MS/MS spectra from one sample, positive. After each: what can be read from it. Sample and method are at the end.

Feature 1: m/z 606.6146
266.2831	18 C18H36N+
284.2943	4 C18H38NO+
340.3568	7 C22H46NO+
399.2438	1
588.6073	26 C40H78NO+ (H2O lost)
589.5546	2
589.5715	3
606.6150	100 C40H80NO2+ precursor
Composition C40H80NO2+; not identified further. Class: Sphingolipids. Confidence 1.00. tR 8.6 min.

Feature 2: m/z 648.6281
250.2515	3
262.2528	34 C18H32N+
264.2673	3
280.2628	5 C18H34NO+
600.6053	2
612.6070	10 C42H78NO+ (2 H2O lost)
630.6177	100 C42H80NO2+ (H2O lost)
648.6258	40 C42H82NO3+ precursor
Likely formula C42H81NO3 ([M+H]+, ion C42H82NO3+). Confidence 0.99. tR 8.6 min.

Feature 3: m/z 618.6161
250.2521	10 C17H32N+
252.2659	4
264.2672	30 C18H34N+
282.2840	5
368.3869	1 C24H50NO+
370.3539	1
371.3467	1
559.1605	1
600.6115	12 C41H78NO+ (H2O lost)
618.6168	100 C41H80NO2+ precursor
Composition C41H80NO2+; not identified further. Confidence 1.00. tR 8.7 min.

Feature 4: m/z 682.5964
383.3153	28 C23H43O4+
409.3303	23 C25H45O4+
437.3635	3 C27H49O4+
439.3751	7
465.3914	17 C29H53O4+
521.4530	8
549.4824	3
577.5156	20 C37H69O4+
665.4573	6
682.5936	100 C41H80NO6+ precursor
Level 3: TG 38:1 | C41H76O6 | [M+NH4]+. Only the total of carbons and double bonds is known. tR 8.8 min.

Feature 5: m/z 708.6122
59.0636	20
409.3315	7 C25H45O4+
411.3467	57 C25H47O4+
439.3791	4 C27H51O4+
463.3769	12 C29H51O4+
491.4088	52 C31H55O4+
519.4412	48 C33H59O4+
547.4737	12 C35H63O4+
632.6340	6
708.6133	100 C43H82NO6+ precursor
Level 3: TG 40:2 | C43H78O6 | [M+NH4]+. tR 8.9 min.

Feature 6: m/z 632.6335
252.2683	4 C17H34N+
264.2691	39 C18H34N+
282.2792	6 C18H36NO+
368.3873	2 C24H50NO+
602.6243	3 C41H80NO+ (CH2O lost)
614.6221	11 C42H80NO+ (H2O lost)
632.6332	100 C42H82NO2+ precursor
Composition C42H82NO2+; not identified further. Confidence 1.00. tR 8.9 min.

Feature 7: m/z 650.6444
252.2686	7 C17H34N+
264.2684	47 C18H34N+
282.2795	12 C18H36NO+
368.3882	3
602.6241	5 C41H80NO+ (CH4O2 lost)
614.6232	20 C42H80NO+ (2 H2O lost)
632.6317	100 C42H82NO2+ (H2O lost)
650.6425	27 C42H84NO3+ precursor
Fragments are those of a ceramide. Mass fits Cer 18:1;O2/24:0, C42H83NO3, as [M+H]+. Double-bond positions are not determined. tR 8.9 min.

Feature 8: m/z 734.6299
183.1742	2
184.0730	2
261.2213	5 C18H29O+
317.2469	2
439.3783	39 C27H51O4+
489.3931	2
517.4250	71 C33H57O4+
699.5900	4 C45H79O5+ (H2O + NH3 lost)
717.5988	9 C45H81O6+ (NH3 lost)
734.6260	100 C45H84NO6+ precursor
Level 3: TG 42:3 | C45H80O6 | [M+NH4]+. Sum composition; the individual chains are not resolved. tR 8.9 min.

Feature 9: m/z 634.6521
88.1141	1
266.2831	16 C18H36N+
268.2999	1 C18H38N+
284.2924	3
368.3889	7 C24H50NO+
572.1762	1
616.1573	1
616.6384	24 C42H82NO+ (H2O lost)
617.6279	1
634.6479	100 C42H84NO2+ precursor
Composition C42H84NO2+; not identified further. Confidence 1.00. tR 9.0 min.

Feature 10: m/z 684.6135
183.1743	4
411.3472	6 C25H47O4+
439.3776	67 C27H51O4+
467.4085	100 C29H55O4+
495.4407	8 C31H59O4+
684.6114	46 C41H82NO6+ precursor
Lipid: TG 38:0 (C41H78O6, [M+NH4]+). Only the total of carbons and double bonds is known. tR 9.0 min.

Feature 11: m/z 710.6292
183.1739	2
265.2531	2
411.3474	63 C25H47O4+
439.3780	7 C27H51O4+
465.3928	8 C29H53O4+
493.4255	70 C31H57O4+
521.4568	67 C33H61O4+
549.4879	7 C35H65O4+
693.6033	2
710.6282	100 C43H84NO6+ precursor
[M+NH4]+ of TG 40:1, C43H80O6 (rule-based lipid annotation). Only the total of carbons and double bonds is known. tR 9.1 min.

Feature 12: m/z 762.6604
184.0730	8
463.3785	5 C29H51O4+
465.3932	4 C29H53O4+
467.4099	14 C29H55O4+
517.4246	11 C33H57O4+
519.4417	5 C33H59O4+
521.4568	16 C33H61O4+
545.4567	15 C35H61O4+
745.6359	4 C47H85O6+ (NH3 lost)
762.6565	100 C47H88NO6+ precursor
triacylglycerol; TG 44:3; C47H84O6; [M+NH4]+. Sum composition; the individual chains are not resolved. tR 9.3 min.

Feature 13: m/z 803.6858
59.0636	4
184.0728	6 C9H12O4+•
185.0747	1
264.2718	1
413.2674	41
718.5971	3 C44H80NO6+ (C5H11N lost)
743.4523	3
743.6296	1
785.7463	5
803.6863	100 C49H91N2O6+ precursor
Composition C49H91N2O6+; not identified further. Another ion of the same compound would help confirm this. Confidence 0.95. tR 9.4 min.

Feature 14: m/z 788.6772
184.0733	10
489.3931	10 C31H53O4+
491.4090	11 C31H55O4+
493.4252	6 C31H57O4+
547.4699	4 C35H63O4+
571.4701	4 C37H63O4+
599.5012	5 C39H67O4+
601.5160	18 C39H69O4+
771.6453	5 C49H87O6+ (NH3 lost)
788.6663	100
triacylglycerol; TG 46:4; C49H86O6; [M+NH4]+. Only the total of carbons and double bonds is known. tR 9.4 min.

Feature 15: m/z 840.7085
257.2108	3 C15H29O3+
287.2368	4 C20H31O+
337.2742	3 C21H37O3+
519.4413	46 C33H59O4+
543.4413	13 C35H59O4+
599.5018	6 C39H67O4+
601.5192	3 C39H69O4+
623.5034	12 C41H67O4+
823.6820	13 C53H91O6+ (NH3 lost)
840.7056	100 C53H94NO6+ precursor
triacylglycerol; TG 50:6; C53H90O6; [M+NH4]+. tR 9.6 min.

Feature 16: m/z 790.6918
491.4100	11 C31H55O4+
493.4254	6 C31H57O4+
495.4413	32 C31H59O4+
517.4251	27 C33H57O4+
545.4570	8 C35H61O4+
547.4724	5 C35H63O4+
573.4879	27 C37H65O4+
603.5342	9 C39H71O4+
773.6660	9 C49H89O6+ (NH3 lost)
790.6910	100 C49H92NO6+ precursor
Lipid: TG 46:3 (C49H88O6, [M+NH4]+). tR 9.6 min.

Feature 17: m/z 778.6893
221.0479	15
461.2922	6
473.3302	26
479.4080	13 C30H55O4+
507.4422	7 C32H59O4+
521.4534	60 C33H61O4+
561.4863	17 C36H65O4+
725.6007	5
743.6188	100
761.6317	14
[M+NH4]+ of TG 45:2, C48H88O6 (rule-based lipid annotation). Sum composition; the individual chains are not resolved. tR 9.7 min.

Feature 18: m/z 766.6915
183.1747	3
265.2526	4 C18H33O+
467.4080	98 C29H55O4+
493.4248	24 C31H57O4+
495.4405	5 C31H59O4+
521.4545	100 C33H61O4+
549.4854	99 C35H65O4+
577.5181	21 C37H69O4+
749.6642	5 C47H89O6+ (NH3 lost)
766.6885	67 C47H92NO6+ precursor
Lipid: TG 44:1 (C47H88O6, [M+NH4]+). Sum composition; the individual chains are not resolved. tR 9.8 min.

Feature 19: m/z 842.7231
521.4564	45 C33H61O4+
543.4405	16 C35H59O4+
545.4565	10 C35H61O4+
547.4720	5 C35H63O4+
597.4893	4 C39H65O4+
599.5015	5 C39H67O4+
601.5186	19 C39H69O4+
625.5184	12 C41H69O4+
825.6960	14 C53H93O6+ (NH3 lost)
842.7202	100 C53H96NO6+ precursor
Lipid: TG 50:5 (C53H92O6, [M+NH4]+). Only the total of carbons and double bonds is known. tR 9.8 min.

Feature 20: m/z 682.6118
161.1320	3
243.2095	2
259.2405	3
279.2348	3
297.2437	5 C18H33O3+
367.3369	16 C27H43+
369.3511	100 C27H45+
385.3456	11 C27H45O+
665.5893	4
682.6113	51 C45H80NO3+ precursor
Lipid CE 18:2;O (C45H76O3, [M+NH4]+); chains and positions are not fixed. Confidence 0.94. tR 9.8 min.

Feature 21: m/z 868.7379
547.4704	12 C35H63O4+
571.4701	11 C37H63O4+
573.4869	16 C37H65O4+
575.5011	9 C37H67O4+
595.4687	9 C39H63O4+
597.4865	4 C39H65O4+
599.5019	3 C39H67O4+
623.4990	3
851.7103	15 C55H95O6+ (NH3 lost)
868.7361	100 C55H98NO6+ precursor
[M+NH4]+ of TG 52:6, C55H94O6 (rule-based lipid annotation). tR 9.8 min.

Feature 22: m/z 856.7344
184.0736	4
559.4724	15 C36H63O4+
561.4843	6 C36H65O4+
597.4868	6 C39H65O4+
599.5046	20 C39H67O4+
761.5161	3
773.5377	2
791.5484	3
839.7102	8 C54H95O6+ (NH3 lost)
856.7313	100 C54H98NO6+ precursor
triacylglycerol; TG 51:5; C54H94O6; [M+NH4]+. Only the total of carbons and double bonds is known. tR 9.8 min.

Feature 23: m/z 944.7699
287.2352	2 C20H31O+
337.2736	4 C21H37O3+
599.5025	11 C39H67O4+
623.5024	28 C41H67O4+
625.5167	3 C41H69O4+
645.4861	2 C43H65O4+
647.5021	6 C43H67O4+
649.5175	2 C43H69O4+
927.7422	8 C61H99O6+ (NH3 lost)
944.7674	100 C61H102NO6+ precursor
[M+NH4]+ of TG 58:10, C61H98O6 (rule-based lipid annotation). tR 9.9 min.

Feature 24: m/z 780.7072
481.4243	14 C30H57O4+
495.4410	6 C31H59O4+
507.4383	12 C32H59O4+
509.4548	12 C32H61O4+
521.4553	18 C33H61O4+
523.4724	6 C33H63O4+
535.4727	11 C34H63O4+
563.5016	13 C36H67O4+
745.6204	7
780.7037	100 C48H94NO6+ precursor
Level 3: TG 45:1 | C48H90O6 | [M+NH4]+. Sum composition; the individual chains are not resolved. tR 9.9 min.

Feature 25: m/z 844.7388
545.4558	45 C35H61O4+
547.4708	69 C35H63O4+
549.4874	44 C35H65O4+
571.4720	10 C37H63O4+
575.5034	7 C37H67O4+
599.5019	69 C39H67O4+
601.5177	29 C39H69O4+
809.7003	7 C53H93O5+ (H2O + NH3 lost)
827.7106	42 C53H95O6+ (NH3 lost)
844.7350	100 C53H98NO6+ precursor
[M+NH4]+ of TG 50:4, C53H94O6 (rule-based lipid annotation). tR 9.9 min.

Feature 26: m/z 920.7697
269.2270	4 C20H29+
287.2378	5 C20H31O+
337.2745	7 C21H37O3+
599.5019	56 C39H67O4+
601.5181	10 C39H69O4+
621.4882	7 C41H65O4+
623.5026	31 C41H67O4+
625.5190	6 C41H69O4+
903.7425	27 C59H99O6+ (NH3 lost)
920.7654	100 C59H102NO6+ precursor
Level 3: TG 56:8 | C59H98O6 | [M+NH4]+. Only the total of carbons and double bonds is known. tR 10.0 min.

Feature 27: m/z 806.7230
507.4384	9 C32H59O4+
509.4568	18 C32H61O4+
519.4391	15 C33H59O4+
521.4561	7 C33H61O4+
535.4728	9 C34H63O4+
547.4697	6 C35H63O4+
549.4869	12 C35H65O4+
561.4880	8 C36H65O4+
589.5187	19 C38H69O4+
806.7211	100 C50H96NO6+ precursor
triacylglycerol; TG 47:2; C50H92O6; [M+NH4]+. Sum composition; the individual chains are not resolved. tR 10.0 min.

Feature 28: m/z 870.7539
261.2214	6 C18H29O+
571.4720	20 C37H63O4+
573.4860	64 C37H65O4+
575.5016	52 C37H67O4+
597.4865	51 C39H65O4+
599.5018	38 C39H67O4+
601.5186	15 C39H69O4+
835.7167	8 C55H95O5+ (H2O + NH3 lost)
853.7261	55 C55H97O6+ (NH3 lost)
870.7503	100 C55H100NO6+ precursor
[M+NH4]+ of TG 52:5, C55H96O6 (rule-based lipid annotation). tR 10.0 min.

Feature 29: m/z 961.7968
59.0636	3
599.4963	2
874.7217	2
876.7106	23 C56H94NO6+ (C5H11N lost)
901.7236	34 C59H97O6+ (C2H8N2 lost)
903.7263	16 C58H97NO6+•
917.6862	2
926.7802	2
944.7969	3
961.7959	100 C61H105N2O6+ precursor
Composition C61H105N2O6+; not identified further. Another ion of the same compound would help confirm this. Confidence 0.96. tR 10.0 min.

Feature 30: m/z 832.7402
533.4567	9 C34H61O4+
535.4699	13 C34H63O4+
547.4698	6 C35H63O4+
550.5582	4 C36H72NO2+
559.4758	5 C36H63O4+
561.4885	6 C36H65O4+
573.4921	4 C37H65O4+
575.5022	11 C37H67O4+
587.5026	8 C38H67O4+
832.7347	100 C52H98NO6+ precursor
Composition C52H98NO6+; not identified further. Confidence 0.99. tR 10.0 min.

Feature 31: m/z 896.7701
261.2218	7 C18H29O+
263.2374	4 C18H31O+
337.2744	4 C21H37O3+
339.2896	4 C21H39O3+
597.4861	57 C39H65O4+
599.5010	76 C39H67O4+
601.5165	59 C39H69O4+
861.7344	10 C57H97O5+ (H2O + NH3 lost)
879.7421	74 C57H99O6+ (NH3 lost)
896.7680	100 C57H102NO6+ precursor
triacylglycerol; TG 54:6; C57H98O6; [M+NH4]+. Sum composition; the individual chains are not resolved. tR 10.0 min.

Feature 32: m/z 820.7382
265.2523	7 C18H33O+
519.4396	4
521.4535	100 C33H61O4+
523.4711	28 C33H63O4+
547.4702	25 C35H63O4+
549.4868	7 C35H65O4+
575.5014	27 C37H67O4+
603.5312	82 C39H71O4+
803.7109	14 C51H95O6+ (NH3 lost)
820.7350	56 C51H98NO6+ precursor
Level 3: TG 48:2 | C51H94O6 | [M+NH4]+. Only the total of carbons and double bonds is known. tR 10.1 min.

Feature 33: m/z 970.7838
621.2859	4
623.5010	10 C41H67O4+
625.5181	11 C41H69O4+
825.6936	5
845.5430	13
875.5848	5
905.6321	7
935.6680	5
953.7560	3 C63H101O6+ (NH3 lost)
970.7794	100 C63H104NO6+ precursor
Level 3: TG 60:11 | C63H100O6 | [M+NH4]+. tR 10.1 min.

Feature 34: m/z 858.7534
184.0726	2
559.4650	11
561.4860	10 C36H65O4+
563.5022	2 C36H67O4+
599.5054	2 C39H67O4+
601.5159	29 C39H69O4+
840.8107	6
841.7163	4
851.7050	2
858.7493	100 C54H100NO6+ precursor
triacylglycerol; TG 51:4; C54H96O6; [M+NH4]+. tR 10.1 min.

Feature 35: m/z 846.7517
547.4708	84 C35H63O4+
549.4866	88 C35H65O4+
551.5049	9 C35H67O4+
573.4875	42 C37H65O4+
575.5027	29 C37H67O4+
577.5188	8 C37H69O4+
601.5174	91 C39H69O4+
603.5338	21 C39H71O4+
829.7272	27 C53H97O6+ (NH3 lost)
846.7507	100 C53H100NO6+ precursor
[M+NH4]+ of TG 50:3, C53H96O6 (rule-based lipid annotation). tR 10.1 min.

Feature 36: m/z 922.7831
287.2374	4 C20H31O+
337.2737	3 C21H37O3+
339.2896	4 C21H39O3+
575.5024	4 C37H67O4+
601.5174	55 C39H69O4+
603.5335	6 C39H71O4+
623.5023	19 C41H67O4+
625.5182	17 C41H69O4+
905.7578	19 C59H101O6+ (NH3 lost)
922.7819	100 C59H104NO6+ precursor
Level 3: TG 56:7 | C59H100O6 | [M+NH4]+. Only the total of carbons and double bonds is known. tR 10.2 min.

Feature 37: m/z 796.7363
439.3781	5 C27H51O4+
467.4102	3 C29H55O4+
495.4394	27 C31H59O4+
523.4705	50 C33H63O4+
551.5027	18 C35H67O4+
579.5347	35 C37H71O4+
796.7382	100 C49H98NO6+ precursor
[M+NH4]+ of TG 46:0, C49H94O6 (rule-based lipid annotation). Only the total of carbons and double bonds is known. tR 10.3 min.

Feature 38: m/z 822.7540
265.2525	2
521.4559	53 C33H61O4+
523.4708	97 C33H63O4+
549.4865	81 C35H65O4+
551.5031	7 C35H67O4+
577.5180	74 C37H69O4+
605.5492	50 C39H73O4+
805.7256	4
822.7502	100 C51H100NO6+ precursor
Lipid: TG 48:1 (C51H96O6, [M+NH4]+). Only the total of carbons and double bonds is known. tR 10.3 min.

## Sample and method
Organism or sample type: Homo sapiens
This injection: clinical group: Sudden Infant Death Syndrome; method: positive mode; material: postmortem serum
Title: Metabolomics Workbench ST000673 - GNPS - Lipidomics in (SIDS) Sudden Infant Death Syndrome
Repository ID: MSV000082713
